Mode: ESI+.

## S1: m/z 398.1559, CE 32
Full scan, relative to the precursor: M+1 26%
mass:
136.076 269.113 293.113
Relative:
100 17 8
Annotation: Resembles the [M+H]+ spectrum of alpha-Glutamyl-Tyrosine (NC(CCC(=O)O)C(O)=NC(Cc1ccc(O)cc1)C(=O)O, m/z 311.1238); the precursor differs by +C3H5NO2. So [M+H]+ of C17H23N3O8. The formula is firmer than the structure. Retention time: 3.3 min.
Assigned peaks: 293.113 = C14H17N2O5+; 269.113 = C12H17N2O5+; 136.076 = C8H10NO+

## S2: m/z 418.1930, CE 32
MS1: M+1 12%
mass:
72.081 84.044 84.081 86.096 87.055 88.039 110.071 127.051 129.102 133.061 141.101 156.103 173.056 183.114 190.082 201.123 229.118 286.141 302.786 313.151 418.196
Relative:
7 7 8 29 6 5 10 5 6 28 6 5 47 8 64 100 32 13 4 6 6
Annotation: Likely formula C16H27N5O8 ([M+H]+, ion C16H28N5O8+). Likely class: Polypeptides. Retention time: 3.3 min.
Assigned peaks: 418.196 = C16H28N5O8+ precursor; 313.151 = C13H21N4O5+; 286.141 = C12H20N3O5+; 229.118 = C10H17N2O4+; 201.123 = C9H17N2O3+; 190.082 = C6H12N3O4+; 173.056 = C6H9N2O4+; 156.103 = C8H14NO2+; 133.061 = C4H9N2O3+; 129.102 = C6H13N2O+; 127.051 = C5H7N2O2+; 110.071 = C5H8N3+; 88.039 = C3H6NO2+; 87.055 = C3H7N2O+; 86.096 = C5H12N+; 84.081 = C5H10N+; 84.044 = C4H6NO+; 72.081 = C4H10N+

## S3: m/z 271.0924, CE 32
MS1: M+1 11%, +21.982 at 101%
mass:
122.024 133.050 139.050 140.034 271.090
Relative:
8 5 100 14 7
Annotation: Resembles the [M+H]+ spectrum of 5-Methyluridine (Cc1cn(C2OC(CO)C(O)C2O)c(=O)[nH]c1=O, m/z 259.0925); the precursor differs by +C. Likely C11H14N2O6, observed as [M+H]+. The link is tentative. Retention time: 3.1 min.
Assigned peaks: 271.090 = C11H15N2O6+ precursor; 139.050 = C6H7N2O2+; 133.050 = C5H9O4+; 122.024 = C6H4NO2+

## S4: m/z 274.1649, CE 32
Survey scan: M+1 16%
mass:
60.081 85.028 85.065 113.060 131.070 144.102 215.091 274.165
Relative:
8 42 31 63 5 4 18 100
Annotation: Lipid: CAR 6:1;O (C13H23NO5, [M+H]+). Retention time: 3.3 min.
Assigned peaks: 274.165 = C13H24NO5+ precursor; 215.091 = C10H15O5+ (C3H9N lost); 144.102 = C7H14NO2+; 131.070 = C6H11O3+; 113.060 = C6H9O2+; 85.065 = C5H9O+; 85.028 = C4H5O2+; 60.081 = C3H10N+

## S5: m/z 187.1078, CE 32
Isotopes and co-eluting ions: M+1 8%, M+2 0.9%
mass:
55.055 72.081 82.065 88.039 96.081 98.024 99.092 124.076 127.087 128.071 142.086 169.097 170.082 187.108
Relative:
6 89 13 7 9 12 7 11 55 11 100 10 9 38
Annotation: Ion formula C8H15N2O3+; adduct and structure open. Likely class: Carboxylic acids and derivatives. May be an in-source fragment. Retention time: 3.1 min.
Assigned peaks: 187.108 = C8H15N2O3+ precursor; 170.082 = C8H12NO3+ (NH3 lost); 169.097 = C8H13N2O2+ (H2O lost); 142.086 = C7H12NO2+ (CH3NO lost); 128.071 = C6H10NO2+ (C2H5NO lost); 127.087 = C6H11N2O+ (C2H4O2 lost); 124.076 = C7H10NO+ (CH5NO2 lost); 99.092 = C5H11N2+ (C3H4O3 lost); 98.024 = C4H4NO2+ (C4H11NO lost); 96.081 = C6H10N+ (C2H5NO3 lost); 88.039 = C3H6NO2+ (C5H9NO lost); 82.065 = C5H8N+; 72.081 = C4H10N+; 55.055 = C4H7+

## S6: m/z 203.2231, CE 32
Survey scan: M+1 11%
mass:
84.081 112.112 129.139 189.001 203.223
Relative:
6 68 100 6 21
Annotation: [M+H]+ of Spermine (C10H26N4); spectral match. NCCCNCCCCNCCCN. (Organonitrogen compounds). Retention time: 3.2 min.
Assigned peaks: 203.223 = C10H27N4+ precursor; 129.139 = C7H17N2+ (C3H10N2 lost); 84.081 = C5H10N+

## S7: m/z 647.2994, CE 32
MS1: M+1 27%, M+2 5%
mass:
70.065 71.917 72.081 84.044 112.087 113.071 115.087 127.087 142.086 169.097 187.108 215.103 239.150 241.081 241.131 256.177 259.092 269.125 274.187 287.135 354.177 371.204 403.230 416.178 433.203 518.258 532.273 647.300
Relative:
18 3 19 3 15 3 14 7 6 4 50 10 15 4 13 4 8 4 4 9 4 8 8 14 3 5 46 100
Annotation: Likely formula C25H42N8O12 ([M+H]+, ion C25H43N8O12+). Likely class: Polypeptides. Retention time: 3.1 min.
Assigned peaks: 647.300 = C25H43N8O12+ precursor; 532.273 = C21H38N7O9+; 518.258 = C20H36N7O9+; 287.135 = C11H19N4O5+; 274.187 = C11H24N5O3+; 269.125 = C11H17N4O4+; 259.092 = C10H15N2O6+; 256.177 = C11H22N5O2+; 241.131 = C10H17N4O3+; 239.150 = C11H19N4O2+; 215.103 = C9H15N2O4+; 187.108 = C8H15N2O3+; 169.097 = C8H13N2O2+; 142.086 = C7H12NO2+; 127.087 = C6H11N2O+; 115.087 = C5H11N2O+; 113.071 = C5H9N2O+; 112.087 = C5H10N3+; 84.044 = C4H6NO+; 72.081 = C4H10N+; 70.065 = C4H8N+
Candidates for C25H42N8O12 [M+H]+, with the chance of each: CC(C)C(NC(=O)C(N)CC(=O)O)C(=O)NC(CCCNC(=N)N)C(=O)NC(CCC(=O)O)C(=O)NC(CCC(=O)O)C(=O)O (in silico): 0.20; something else: 0.80

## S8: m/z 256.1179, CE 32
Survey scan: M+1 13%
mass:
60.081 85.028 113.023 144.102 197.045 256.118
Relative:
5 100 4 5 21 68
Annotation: Ion formula C12H18NO5+; adduct and structure open. Retention time: 3.1 min.
Assigned peaks: 256.118 = C12H18NO5+ precursor; 197.045 = C9H9O5+ (C3H9N lost); 144.102 = C7H14NO2+; 113.023 = C5H5O3+; 85.028 = C4H5O2+; 60.081 = C3H10N+

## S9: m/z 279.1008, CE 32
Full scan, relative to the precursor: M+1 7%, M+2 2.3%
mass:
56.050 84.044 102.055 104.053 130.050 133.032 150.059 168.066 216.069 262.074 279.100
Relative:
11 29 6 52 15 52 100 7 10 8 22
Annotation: Neutral formula C10H18N2O5S ([M+H]+); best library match gamma-Glutamylmethionine, SMILES CSCCC(N=C(O)CCC(N)C(=O)O)C(=O)O. Belongs to Carboxylic acids and derivatives. Retention time: 3.3 min.
Assigned peaks: 279.100 = C10H19N2O5S+ precursor; 262.074 = C10H16NO5S+ (NH3 lost); 216.069 = C9H14NO3S+ (CH5NO2 lost); 168.066 = C8H10NO3+; 150.059 = C5H12NO2S+; 133.032 = C5H9O2S+; 130.050 = C5H8NO3+; 104.053 = C4H10NS+; 102.055 = C4H8NO2+; 84.044 = C4H6NO+; 56.050 = C3H6N+

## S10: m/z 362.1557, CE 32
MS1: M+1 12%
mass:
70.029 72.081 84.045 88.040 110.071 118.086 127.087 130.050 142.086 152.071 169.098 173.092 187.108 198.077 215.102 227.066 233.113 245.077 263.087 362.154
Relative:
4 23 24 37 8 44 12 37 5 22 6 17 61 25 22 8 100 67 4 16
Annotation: Likely formula C14H23N3O8 ([M+H]+, ion C14H24N3O8+). Likely class: Carboxylic acids and derivatives. Retention time: 3.2 min.
Assigned peaks: 362.154 = C14H24N3O8+ precursor; 263.087 = C9H15N2O7+ (C5H9NO lost); 245.077 = C9H13N2O6+; 233.113 = C9H17N2O5+; 227.066 = C9H11N2O5+; 215.102 = C9H15N2O4+; 198.077 = C9H12NO4+; 187.108 = C8H15N2O3+; 173.092 = C7H13N2O3+; 152.071 = C8H10NO2+; 142.086 = C7H12NO2+; 130.050 = C5H8NO3+; 127.087 = C6H11N2O+; 118.086 = C5H12NO2+; 110.071 = C5H8N3+; 88.040 = C3H6NO2+; 84.045 = C4H6NO+; 72.081 = C4H10N+; 70.029 = C3H4NO+
Candidates for C14H23N3O8 [M+H]+, with the chance of each: CC(C)C(NC(=O)C(CC(=O)O)NC(=O)CCC(N)C(=O)O)C(=O)O (in silico): 0.11; something else: 0.89

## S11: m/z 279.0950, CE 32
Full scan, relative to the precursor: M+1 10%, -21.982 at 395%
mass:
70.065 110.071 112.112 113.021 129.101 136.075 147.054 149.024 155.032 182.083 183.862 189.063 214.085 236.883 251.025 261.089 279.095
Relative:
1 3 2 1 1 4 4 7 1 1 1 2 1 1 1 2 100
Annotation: Ion formula C11H16N2NaO5+; adduct and structure open. Retention time: 3.1 min.
Assigned peaks: 279.095 = C11H16N2NaO5+ precursor; 189.063 = C8H10N2NaO2+ (C3H6O3 lost); 155.032 = C5H8NaO4+; 149.024 = C8H5O3+; 136.075 = C8H10NO+; 113.021 = C3H6NaO3+; 112.112 = C7H14N+; 70.065 = C4H8N+
Candidates for C11H16N2O5 [M+Na]+, with the chance of each: 1-(beta-Ribofuranosyl)-1,4-dihydronicotinamide, NC(=O)C1=CN(C2OC(CO)C(O)C2O)C=CC1: 0.41; O=C(NC1OC(CO)C(O)C1O)C1C=CC=NC1: 0.11; C=C1NC(=O)C(C)=CN1C1OC(CO)C(O)C1O: 0.08; C=C1NC(=O)N(C)C=C1C1OC(CO)C(O)C1O: 0.03; something else: 0.37

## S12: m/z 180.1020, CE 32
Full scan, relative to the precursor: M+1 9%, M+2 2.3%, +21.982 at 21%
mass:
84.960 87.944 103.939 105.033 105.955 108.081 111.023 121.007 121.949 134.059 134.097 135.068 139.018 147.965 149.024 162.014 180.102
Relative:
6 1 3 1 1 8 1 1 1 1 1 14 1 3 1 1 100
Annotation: Ion formula C10H14NO2+; adduct and structure open. Retention time: 3.1 min.
Assigned peaks: 180.102 = C10H14NO2+ precursor; 135.068 = C8H9NO+•; 134.097 = C9H12N+ (CH2O2 lost); 134.059 = C8H8NO+ (C2H6O lost); 108.081 = C7H10N+ (C3H4O2 lost); 105.033 = C7H5O+ (C3H9NO lost)

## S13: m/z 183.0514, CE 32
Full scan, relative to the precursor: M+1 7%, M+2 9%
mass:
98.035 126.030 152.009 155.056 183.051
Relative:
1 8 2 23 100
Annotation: Likely formula C6H6N4O3 ([M+H]+, ion C6H7N4O3+). Likely class: Imidazopyrimidines. Retention time: 3.1 min.
Assigned peaks: 183.051 = C6H7N4O3+ precursor; 155.056 = C5H7N4O2+ (CO lost); 126.030 = C4H4N3O2+ (C2H3NO lost); 98.035 = C3H4N3O+ (C3H3NO2 lost)
Candidates for C6H6N4O3 [M+H]+, with the chance of each: 1-methyluric acid, Cn1c(=O)[nH]c2[nH]c(=O)[nH]c2c1=O: 0.37; 3-methyl-4,9-dihydropurine-2,6,8-trione, CN1C(=O)NC(=O)C2=NC(=O)NC21: 0.28; CN1C(=O)NC(=N)C(=NC=O)C1=O: 0.17; 2-methoxy-7,9-dihydro-1H-purine-6,8-dione, COc1nc2[nH]c(=O)[nH]c2c(=O)[nH]1: 0.08; something else: 0.10

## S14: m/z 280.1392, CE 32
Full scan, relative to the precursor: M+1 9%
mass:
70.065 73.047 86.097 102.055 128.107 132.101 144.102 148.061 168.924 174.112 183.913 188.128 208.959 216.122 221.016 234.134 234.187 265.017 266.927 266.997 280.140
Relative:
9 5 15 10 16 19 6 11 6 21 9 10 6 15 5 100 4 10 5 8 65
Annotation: Likely formula C11H21NO7 ([M+H]+, ion C11H22NO7+). Likely class: Carboxylic acids and derivatives. Retention time: 3.1 min.
Assigned peaks: 280.140 = C11H22NO7+ precursor; 234.134 = C10H20NO5+ (CH2O2 lost); 216.122 = C10H18NO4+ (CH2O2 + H2O lost); 188.128 = C9H18NO3+ (C2H4O4 lost); 174.112 = C8H16NO3+; 148.061 = C5H10NO4+; 144.102 = C7H14NO2+; 132.101 = C6H14NO2+; 128.107 = C7H14NO+; 102.055 = C4H8NO2+; 86.097 = C5H12N+; 70.065 = C4H8N+

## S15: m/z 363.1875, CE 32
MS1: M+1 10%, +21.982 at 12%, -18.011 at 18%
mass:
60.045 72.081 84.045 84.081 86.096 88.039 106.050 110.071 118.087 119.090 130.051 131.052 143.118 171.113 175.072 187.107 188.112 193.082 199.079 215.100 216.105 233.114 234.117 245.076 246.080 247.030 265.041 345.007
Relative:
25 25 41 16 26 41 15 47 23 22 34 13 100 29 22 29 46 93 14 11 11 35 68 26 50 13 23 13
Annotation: Likely formula C14H26N4O7 ([M+H]+, ion C14H27N4O7+). Likely class: Polypeptides. Retention time: 3.2 min.
Assigned peaks: 245.076 = C9H13N2O6+; 215.100 = C4H15N4O6+; 193.082 = C6H13N2O5+; 187.107 = C8H15N2O3+; 175.072 = C6H11N2O4+; 171.113 = C8H15N2O2+; 143.118 = C7H15N2O+; 130.051 = C5H8NO3+; 118.087 = C5H12NO2+; 110.071 = C5H8N3+; 106.050 = C3H8NO3+; 88.039 = C3H6NO2+; 86.096 = C5H12N+; 84.081 = C5H10N+; 84.045 = C4H6NO+; 72.081 = C4H10N+; 60.045 = C2H6NO+
Candidates for C14H26N4O7 [M+H]+, with the chance of each: CCC(C)C(NC(=O)CN)C(=O)NC(CO)C(=O)NC(CO)C(=O)O (in silico): 0.07; CC(C)CC(NC(=O)CN)C(=O)NC(CO)C(=O)NC(CO)C(=O)O (in silico): 0.04; something else: 0.89

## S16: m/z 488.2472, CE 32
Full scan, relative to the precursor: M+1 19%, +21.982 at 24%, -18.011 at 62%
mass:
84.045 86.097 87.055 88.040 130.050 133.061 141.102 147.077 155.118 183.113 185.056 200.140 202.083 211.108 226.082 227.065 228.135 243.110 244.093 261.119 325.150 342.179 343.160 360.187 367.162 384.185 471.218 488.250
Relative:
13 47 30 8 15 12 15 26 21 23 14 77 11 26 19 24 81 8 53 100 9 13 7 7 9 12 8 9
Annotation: Likely formula C19H33N7O8 ([M+H]+, ion C19H34N7O8+). Likely class: Polypeptides. Retention time: 3.0 min.
Assigned peaks: 488.250 = C19H34N7O8+ precursor; 384.185 = C11H26N7O8+; 367.162 = C16H23N4O6+; 360.187 = C14H26N5O6+; 325.150 = C14H21N4O5+; 261.119 = C9H17N4O5+; 244.093 = C9H14N3O5+; 243.110 = C9H15N4O4+; 228.135 = C10H18N3O3+; 227.065 = C7H9N5O4+•; 226.082 = C9H12N3O4+; 211.108 = C10H15N2O3+; 200.140 = C9H18N3O2+; 183.113 = C9H15N2O2+; 155.118 = C8H15N2O+; 147.077 = C5H11N2O3+; 141.102 = C7H13N2O+; 133.061 = C4H9N2O3+; 130.050 = C5H8NO3+; 88.040 = C3H6NO2+; 87.055 = C3H7N2O+; 86.097 = C5H12N+; 84.045 = C4H6NO+
Candidates for C19H33N7O8 [M+H]+, with the chance of each: CC(C)CC(NC(=O)C(N)CC(N)=O)C(=O)NC(CC(N)=O)C(=O)NC(CCC(N)=O)C(=O)O (in silico): 0.08; CCC(C)C(NC(=O)C(N)CC(N)=O)C(=O)NC(CC(N)=O)C(=O)NC(CCC(N)=O)C(=O)O (in silico): 0.03; something else: 0.89

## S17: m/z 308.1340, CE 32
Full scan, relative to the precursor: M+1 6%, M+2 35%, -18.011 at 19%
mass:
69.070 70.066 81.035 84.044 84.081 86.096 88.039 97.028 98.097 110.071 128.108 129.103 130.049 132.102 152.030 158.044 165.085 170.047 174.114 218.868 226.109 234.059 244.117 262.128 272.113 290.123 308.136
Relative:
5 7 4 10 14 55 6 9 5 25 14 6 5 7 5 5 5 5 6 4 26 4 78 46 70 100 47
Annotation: Likely formula C12H21NO8 ([M+H]+, ion C12H22NO8+). Likely class: Carboxylic acids and derivatives. Retention time: 3.1 min.
Assigned peaks: 308.136 = C12H22NO8+ precursor; 290.123 = C12H20NO7+ (H2O lost); 272.113 = C12H18NO6+ (2 H2O lost); 262.128 = C11H20NO6+ (CH2O2 lost); 244.117 = C11H18NO5+ (CH2O2 + H2O lost); 158.044 = C6H8NO4+; 132.102 = C6H14NO2+; 130.049 = C5H8NO3+; 128.108 = C7H14NO+; 98.097 = C6H12N+; 97.028 = C5H5O2+; 88.039 = C3H6NO2+; 86.096 = C5H12N+; 84.081 = C5H10N+; 84.044 = C4H6NO+; 70.066 = C4H8N+; 69.070 = C5H9+
Candidates for C12H21NO8 [M+H]+, with the chance of each: CC(C)CC(NC(=O)C1OC(O)C(O)C(O)C1O)C(=O)O (in silico): 0.10; something else: 0.90

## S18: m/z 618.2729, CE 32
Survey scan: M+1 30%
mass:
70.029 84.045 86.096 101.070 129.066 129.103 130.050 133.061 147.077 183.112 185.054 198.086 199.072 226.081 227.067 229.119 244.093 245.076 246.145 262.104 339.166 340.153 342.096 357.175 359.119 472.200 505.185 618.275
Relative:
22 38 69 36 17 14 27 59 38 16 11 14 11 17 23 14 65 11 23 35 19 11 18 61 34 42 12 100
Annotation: Likely formula C24H39N7O12 ([M+H]+, ion C24H40N7O12+). Likely class: Polypeptides. Retention time: 3.2 min.
Assigned peaks: 618.275 = C24H40N7O12+ precursor; 472.200 = C14H30N7O11+; 342.096 = C15H18O9+•; 340.153 = C17H24O7+•; 246.145 = C10H20N3O4+; 245.076 = C9H13N2O6+; 244.093 = C9H14N3O5+; 227.067 = C9H11N2O5+; 199.072 = C8H11N2O4+; 198.086 = C6H10N6O2+•; 185.054 = C5H7N5O3+•; 183.112 = C9H15N2O2+; 147.077 = C5H11N2O3+; 133.061 = C4H9N2O3+; 130.050 = C5H8NO3+; 129.103 = C6H13N2O+; 129.066 = C5H9N2O2+; 101.070 = C4H9N2O+; 86.096 = C5H12N+; 84.045 = C4H6NO+; 70.029 = C3H4NO+

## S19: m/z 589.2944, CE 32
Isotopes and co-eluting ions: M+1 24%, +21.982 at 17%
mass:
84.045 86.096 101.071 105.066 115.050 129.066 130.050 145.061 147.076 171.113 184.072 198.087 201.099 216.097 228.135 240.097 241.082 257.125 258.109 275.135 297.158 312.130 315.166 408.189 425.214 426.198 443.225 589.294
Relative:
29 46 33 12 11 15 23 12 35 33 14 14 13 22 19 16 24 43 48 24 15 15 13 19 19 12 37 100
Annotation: Likely formula C23H40N8O10 ([M+H]+, ion C23H41N8O10+). Likely class: Polypeptides. Retention time: 3.2 min.
Assigned peaks: 589.294 = C23H41N8O10+ precursor; 443.225 = C18H31N6O7+; 426.198 = C18H28N5O7+; 408.189 = C18H26N5O6+; 315.166 = C13H23N4O5+; 297.158 = C14H17N8+; 275.135 = C10H19N4O5+; 258.109 = C10H16N3O5+; 257.125 = C10H17N4O4+; 241.082 = C10H13N2O5+; 240.097 = C10H14N3O4+; 228.135 = C10H18N3O3+; 216.097 = C8H14N3O4+; 201.099 = C7H13N4O3+; 198.087 = C8H12N3O3+; 184.072 = C7H10N3O3+; 171.113 = C8H15N2O2+; 147.076 = C5H11N2O3+; 145.061 = C5H9N2O3+; 130.050 = C5H8NO3+; 129.066 = C5H9N2O2+; 115.050 = C4H7N2O2+; 105.066 = C3H9N2O2+; 101.071 = C4H9N2O+; 86.096 = C5H12N+; 84.045 = C4H6NO+

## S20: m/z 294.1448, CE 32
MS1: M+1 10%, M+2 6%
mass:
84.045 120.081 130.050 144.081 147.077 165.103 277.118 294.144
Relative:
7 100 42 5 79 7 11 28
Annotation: C14H19N3O4, seen as [M+H]+. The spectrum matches Phe-Gln, NC(=O)CCC(NC(=O)C(N)Cc1ccccc1)C(=O)O (MSI level 2). No standard was run, so an isomer is possible. (Carboxylic acids and derivatives). Retention time: 3.2 min.
Assigned peaks: 294.144 = C14H20N3O4+ precursor; 277.118 = C14H17N2O4+ (NH3 lost); 165.103 = C9H13N2O+; 147.077 = C5H11N2O3+; 130.050 = C5H8NO3+; 120.081 = C8H10N+ phenylalanine immonium; 84.045 = C4H6NO+

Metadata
Acquired on: Thermo Q Exactive HF-X Orbitrap
Sample: run type: pooled QC; material: Seminal plasma; chromatography: Reversed phase; Acquity UPLC HSS T3 C18 (100 x 2.1mm, 1.8um)
Project: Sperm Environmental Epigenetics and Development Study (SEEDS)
